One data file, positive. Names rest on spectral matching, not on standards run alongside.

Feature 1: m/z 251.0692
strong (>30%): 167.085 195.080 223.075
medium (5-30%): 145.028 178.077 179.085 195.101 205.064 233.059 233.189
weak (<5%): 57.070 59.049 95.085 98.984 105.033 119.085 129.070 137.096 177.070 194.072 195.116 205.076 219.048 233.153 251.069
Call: Likely formula C16H10O3 ([M+H]+, ion C16H11O3+). Eluted at 18.4 min.
Peak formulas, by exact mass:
  145.028 C9H5O2+ loss of C7H6O
  167.085 C13H11+ loss of C3O3
  179.085 C14H11+ loss of C2O3
  195.080 C14H11O+ loss of C2O2
  205.064 C15H9O+ loss of CH2O2
  223.075 C15H11O2+ loss of CO
  233.059 C16H9O2+ loss of H2O
  251.069 C16H11O3+ precursor

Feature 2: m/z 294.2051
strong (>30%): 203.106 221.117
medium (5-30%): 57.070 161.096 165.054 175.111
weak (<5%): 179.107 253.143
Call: The ion is C17H28NO3+. Eluted at 18.4 min.
Peak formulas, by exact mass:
  57.070 C4H9+
  161.096 C11H13O+ loss of C6H15NO2
  165.054 C9H9O3+ loss of C8H19N
  175.111 C12H15O+ loss of C5H13NO2
  221.117 C13H17O3+ loss of C4H11N

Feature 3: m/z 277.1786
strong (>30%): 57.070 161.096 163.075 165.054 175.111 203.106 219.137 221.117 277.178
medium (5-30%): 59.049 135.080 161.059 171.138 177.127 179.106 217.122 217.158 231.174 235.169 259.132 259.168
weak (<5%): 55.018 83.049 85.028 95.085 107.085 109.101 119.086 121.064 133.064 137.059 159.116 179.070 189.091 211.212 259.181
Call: The ion is C17H25O3+. Eluted at 18.4 min.
Peak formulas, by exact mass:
  57.070 C4H9+
  59.049 C3H7O+
  83.049 C5H7O+ loss of C12H18O2
  95.085 C7H11+ loss of C10H14O3
  107.085 C8H11+ loss of C9H14O3
  121.064 C8H9O+ loss of C9H16O2
  135.080 C9H11O+ loss of C8H14O2
  161.059 C10H9O2+ loss of C7H16O
  161.096 C11H13O+ loss of C6H12O2
  163.075 C10H11O2+ loss of C7H14O
  165.054 C9H9O3+ loss of C8H16
  171.138 C10H19O2+ loss of C7H6O
  175.111 C12H15O+ loss of C5H10O2
  177.127 C12H17O+ loss of C5H8O2
  179.106 C11H15O2+ loss of C6H10O
  203.106 C13H15O2+ loss of C4H10O
  217.122 C14H17O2+ loss of C3H8O
  217.158 C15H21O+ loss of C2H4O2
  219.137 C14H19O2+ loss of C3H6O
  221.117 C13H17O3+ loss of C4H8
  231.174 C16H23O+ loss of CH2O2
  235.169 C15H23O2+ loss of C2H2O
  259.168 C17H23O2+ loss of H2O
  277.178 C17H25O3+ precursor

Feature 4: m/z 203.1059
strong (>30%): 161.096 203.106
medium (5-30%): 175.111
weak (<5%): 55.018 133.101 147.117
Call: The ion is C13H15O2+. Eluted at 18.4 min.
Peak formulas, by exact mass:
  55.018 C3H3O+ loss of C10H12O
  161.096 C11H13O+ loss of C2H2O
  175.111 C12H15O+ loss of CO
  203.106 C13H15O2+ precursor

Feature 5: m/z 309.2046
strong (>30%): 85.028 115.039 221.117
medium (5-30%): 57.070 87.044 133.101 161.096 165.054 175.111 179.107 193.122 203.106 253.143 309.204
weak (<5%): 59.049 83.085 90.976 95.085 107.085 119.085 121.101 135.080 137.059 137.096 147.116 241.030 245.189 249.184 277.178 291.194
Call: The ion is C18H29O4+. Eluted at 18.4 min.
Peak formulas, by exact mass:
  57.070 C4H9+
  85.028 C4H5O2+
  87.044 C4H7O2+
  115.039 C5H7O3+ loss of C13H22O
  121.101 C9H13+ loss of C9H16O4
  133.101 C10H13+ loss of C8H16O4
  161.096 C11H13O+ loss of C7H16O3
  165.054 C9H9O3+ loss of C9H20O
  175.111 C12H15O+ loss of C6H14O3
  179.107 C11H15O2+ loss of C7H14O2
  193.122 C12H17O2+ loss of C6H12O2
  221.117 C13H17O3+ loss of C5H12O
  249.184 C16H25O2+ loss of C2H4O2
  253.143 C14H21O4+ loss of C4H8
  277.178 C17H25O3+ loss of CH4O
  291.194 C18H27O3+ loss of H2O
  309.204 C18H29O4+ precursor

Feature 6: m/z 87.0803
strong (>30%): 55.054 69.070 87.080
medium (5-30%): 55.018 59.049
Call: The ion is C5H11O+. Eluted at 18.5 min.
Chance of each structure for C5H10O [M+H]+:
  Cyclopentanol, OC1CCCC1: 12%
  2-methylbutanal, CCC(C)C=O: 12%
  Tetrahydropyran, C1CCOCC1: 12%
  Isovaleraldehyde, CC(C)CC=O: 10%
  3-ethyloxetane, CCC1COC1: 9%
  none of these: 45%
Peak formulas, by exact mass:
  55.054 C4H7+ loss of CH4O
  59.049 C3H7O+ loss of C2H4
  69.070 C5H9+ loss of H2O
  87.080 C5H11O+ precursor

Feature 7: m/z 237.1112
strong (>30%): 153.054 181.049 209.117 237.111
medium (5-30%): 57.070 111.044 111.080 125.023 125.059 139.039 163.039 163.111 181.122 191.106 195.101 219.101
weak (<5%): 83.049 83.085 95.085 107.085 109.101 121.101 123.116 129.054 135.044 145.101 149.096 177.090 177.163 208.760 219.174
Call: The ion is C13H17O4+. Eluted at 18.7 min.
Peak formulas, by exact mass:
  57.070 C4H9+ loss of C9H8O4
  111.044 C6H7O2+ loss of C7H10O2
  111.080 C7H11O+ loss of C6H6O3
  125.023 C6H5O3+ loss of C7H12O
  125.059 C7H9O2+ loss of C6H8O2
  135.044 C8H7O2+ loss of C5H10O2
  139.039 C7H7O3+ loss of C6H10O
  149.096 C10H13O+ loss of C3H4O3
  153.054 C8H9O3+ loss of C5H8O
  163.039 C9H7O3+ loss of C4H10O
  163.111 C11H15O+ loss of C2H2O3
  181.049 C9H9O4+ loss of C4H8
  181.122 C11H17O2+ loss of C2O2
  191.106 C12H15O2+ loss of CH2O2
  195.101 C11H15O3+ loss of C2H2O
  209.117 C12H17O3+ loss of CO
  219.101 C13H15O3+ loss of H2O
  237.111 C13H17O4+ precursor

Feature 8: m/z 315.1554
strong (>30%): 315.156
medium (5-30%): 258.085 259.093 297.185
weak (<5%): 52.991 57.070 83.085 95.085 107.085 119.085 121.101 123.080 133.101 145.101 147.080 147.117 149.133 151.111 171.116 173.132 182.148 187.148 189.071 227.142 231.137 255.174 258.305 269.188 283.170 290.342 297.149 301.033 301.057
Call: The ion is C17H24NaO4+. Another ion of the same compound would help confirm this. Eluted at 18.7 min.
Peak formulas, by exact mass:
  57.070 C4H9+
  83.085 C6H11+
  95.085 C7H11+
  107.085 C8H11+
  119.085 C9H11+ loss of C8H13NaO4
  121.101 C9H13+ loss of C8H11NaO4
  123.080 C8H11O+ loss of C9H13NaO3
  133.101 C10H13+ loss of C7H11NaO4
  145.101 C11H13+ loss of C6H11NaO4
  147.080 C10H11O+ loss of C7H13NaO3
  147.117 C11H15+ loss of C6H9NaO4
  149.133 C11H17+ loss of C6H7NaO4
  151.111 C10H15O+ loss of C7H9NaO3
  171.116 C13H15+ loss of C4H9NaO4
  173.132 C13H17+ loss of C4H7NaO4
  187.148 C14H19+ loss of C3H5NaO4
  227.142 C16H19O+ loss of CH5NaO3
  231.137 C15H19O2+ loss of C2H5NaO2
  258.085 C13H15NaO4+•
  259.093 C13H16NaO4+ loss of C4H8
  315.156 C17H24NaO4+ precursor

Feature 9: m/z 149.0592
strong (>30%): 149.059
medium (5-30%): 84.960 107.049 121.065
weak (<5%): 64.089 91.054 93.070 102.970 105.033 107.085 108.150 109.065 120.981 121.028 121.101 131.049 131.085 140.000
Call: The ion is C9H9O2+. Eluted at 18.8 min.
Peak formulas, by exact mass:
  91.054 C7H7+ loss of C2H2O2
  93.070 C7H9+ loss of C2O2
  105.033 C7H5O+ loss of C2H4O
  107.049 C7H7O+ loss of C2H2O
  121.028 C7H5O2+ loss of C2H4
  121.065 C8H9O+ loss of CO
  131.049 C9H7O+ loss of H2O
  149.059 C9H9O2+ precursor

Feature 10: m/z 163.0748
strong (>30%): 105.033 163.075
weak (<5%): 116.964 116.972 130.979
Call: The ion is C10H11O2+. Eluted at 18.9 min.
Peak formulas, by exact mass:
  105.033 C7H5O+ loss of C3H6O
  163.075 C10H11O2+ precursor

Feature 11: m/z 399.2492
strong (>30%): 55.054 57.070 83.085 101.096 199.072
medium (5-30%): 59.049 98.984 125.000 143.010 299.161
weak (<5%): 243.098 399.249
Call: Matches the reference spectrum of Tri(butoxyethyl)phosphate. Formula C18H39O7P, ion [M+H]+, structure C(C)CCOCCOP(=O)(OCCOCCCC)OCCOCCCC. No standard was run, so an isomer is possible. Eluted at 19.3 min.
Peak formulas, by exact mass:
  55.054 C4H7+
  57.070 C4H9+
  59.049 C3H7O+
  83.085 C6H11+
  98.984 H4O4P+
  101.096 C6H13O+
  125.000 C2H6O4P+
  143.010 C2H8O5P+
  199.072 C6H16O5P+
  243.098 C8H20O6P+ loss of C10H20O
  299.161 C12H28O6P+ loss of C6H12O
  399.249 C18H40O7P+ precursor

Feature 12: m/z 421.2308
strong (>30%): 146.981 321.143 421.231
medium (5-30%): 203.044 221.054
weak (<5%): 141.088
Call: Likely formula C18H39O7P ([M+Na]+, ion C18H39NaO7P+). Eluted at 19.3 min.
Chance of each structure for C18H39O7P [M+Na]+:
  Tri(butoxyethyl)phosphate, CCCCOCCOP(=O)(OCCOCCCC)OCCOCCCC: 17%
  none of these: 83%
Peak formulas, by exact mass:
  146.981 C2H5NaO4P+
  203.044 C6H13NaO4P+
  221.054 C6H15NaO5P+
  321.143 C12H27NaO6P+ loss of C6H12O
  421.231 C18H39NaO7P+ precursor

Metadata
Mass spectrometer: Q Exactive HF
Sample metadata: material: river surface water; method: LC-HRMS Q Exactive HF, positive mode; setting: river, Luxembourg monitoring; extract: solid-phase extraction (HLB disk), acetonitrile/water 10:90
Project: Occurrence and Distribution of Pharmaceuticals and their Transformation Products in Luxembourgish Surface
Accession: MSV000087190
